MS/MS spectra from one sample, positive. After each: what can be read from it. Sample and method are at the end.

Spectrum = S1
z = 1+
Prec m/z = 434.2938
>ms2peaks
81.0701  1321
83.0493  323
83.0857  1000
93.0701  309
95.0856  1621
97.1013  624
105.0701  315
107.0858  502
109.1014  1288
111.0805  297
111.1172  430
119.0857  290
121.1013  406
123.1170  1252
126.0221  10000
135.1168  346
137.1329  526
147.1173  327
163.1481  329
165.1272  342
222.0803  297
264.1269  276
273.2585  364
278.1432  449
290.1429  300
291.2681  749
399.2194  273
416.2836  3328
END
Composition C22H44NO5S+; not identified further. Retention 8.2 min.
Annotated peaks: 81.0701 = C6H9+; 83.0857 = C6H11+; 95.0856 = C7H11+; 97.1013 = C7H13+; 107.0858 = C8H11+; 109.1014 = C8H13+; 111.1172 = C8H15+; 121.1013 = C9H13+; 123.1170 = C9H15+; 126.0221 = C2H8NO3S+; 137.1329 = C10H17+; 278.1432 = C12H24NO4S+ loss of C10H20O; 291.2681 = C20H35O+ loss of C2H9NO4S; 416.2836 = C22H42NO4S+ loss of H2O

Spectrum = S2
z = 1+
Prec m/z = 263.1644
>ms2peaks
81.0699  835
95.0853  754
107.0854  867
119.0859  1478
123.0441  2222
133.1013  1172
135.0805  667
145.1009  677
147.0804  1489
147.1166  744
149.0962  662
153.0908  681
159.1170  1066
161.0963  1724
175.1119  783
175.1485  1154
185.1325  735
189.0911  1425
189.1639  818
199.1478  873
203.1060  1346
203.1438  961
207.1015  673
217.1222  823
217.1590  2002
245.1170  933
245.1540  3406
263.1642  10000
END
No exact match. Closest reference: artemisinin, CC1CCC2C(C)C(=O)OC3OC4(C)CCC1C32OO4 ([M+H-H2O]+ 265.1434), shifted by -1.9793 (+CH2 -O). 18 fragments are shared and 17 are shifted. That gives C16H23O3+. Treat the relationship as a lead only. Retention 8.2 min.
Annotated peaks: 81.0699 = C6H9+ loss of C10H14O3; 95.0853 = C7H11+ loss of C9H12O3; 107.0854 = C8H11+ loss of C8H12O3; 119.0859 = C9H11+ loss of C7H12O3; 133.1013 = C10H13+ loss of C6H10O3; 135.0805 = C9H11O+ loss of C7H12O2; 145.1009 = C11H13+ loss of C5H10O3; 147.0804 = C10H11O+ loss of C6H12O2; 147.1166 = C11H15+ loss of C5H8O3; 149.0962 = C10H13O+ loss of C6H10O2; 159.1170 = C12H15+ loss of C4H8O3; 161.0963 = C11H13O+ loss of C5H10O2; 175.1119 = C12H15O+ loss of C4H8O2; 175.1485 = C13H19+ loss of C3H4O3; 185.1325 = C14H17+ loss of C2H6O3; 189.0911 = C12H13O2+ loss of C4H10O; 189.1639 = C14H21+ loss of C2H2O3; 199.1478 = C15H19+ loss of CH2O2 + H2O; 203.1438 = C14H19O+ loss of C2H4O2; 207.1015 = C12H15O3+ loss of C4H8; 217.1590 = C15H21O+ loss of CH2O2; 245.1540 = C16H21O2+ loss of H2O; 263.1642 = C16H23O3+ precursor

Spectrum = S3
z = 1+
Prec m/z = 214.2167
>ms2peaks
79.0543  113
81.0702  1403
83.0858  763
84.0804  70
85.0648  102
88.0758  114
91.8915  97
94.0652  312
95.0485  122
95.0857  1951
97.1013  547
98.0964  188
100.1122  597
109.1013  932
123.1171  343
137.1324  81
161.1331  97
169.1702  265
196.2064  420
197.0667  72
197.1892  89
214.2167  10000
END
Likely formula C13H27NO ([M+H]+, ion C13H28NO+). Retention 8.2 min.
Annotated peaks: 79.0543 = C6H7+ loss of C7H21NO; 81.0702 = C6H9+ loss of C7H19NO; 83.0858 = C6H11+ loss of C7H17NO; 85.0648 = C5H9O+ loss of C8H19N; 88.0758 = C4H10NO+ loss of C9H18; 95.0857 = C7H11+ loss of C6H17NO; 97.1013 = C7H13+ loss of C6H15NO; 98.0964 = C6H12N+ loss of C7H16O; 100.1122 = C6H14N+ loss of C7H14O; 109.1013 = C8H13+ loss of C5H15NO; 137.1324 = C10H17+ loss of C3H11NO; 196.2064 = C13H26N+ loss of H2O; 197.1892 = C13H25O+ loss of NH3; 214.2167 = C13H28NO+ precursor
Candidates for C13H27NO [M+H]+, with the chance of each: 2-aminotridec-4-en-1-ol, CCCCCCCCC=CCC(N)CO: 0.23; 13-aminotridecan-2-one, CC(=O)CCCCCCCCCCCN: 0.13; 11-(oxiran-2-yl)undecan-1-amine, NCCCCCCCCCCCC1CO1: 0.08; none of these: 0.56

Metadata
Source given for the study: Ocean Environmental Samples
MS platform: Q Exactive
Method: Q Exactive LC-MS
Project: 220420 PlumesBlooms EnvMetabOrbi
Keywords: Ocean
MassIVE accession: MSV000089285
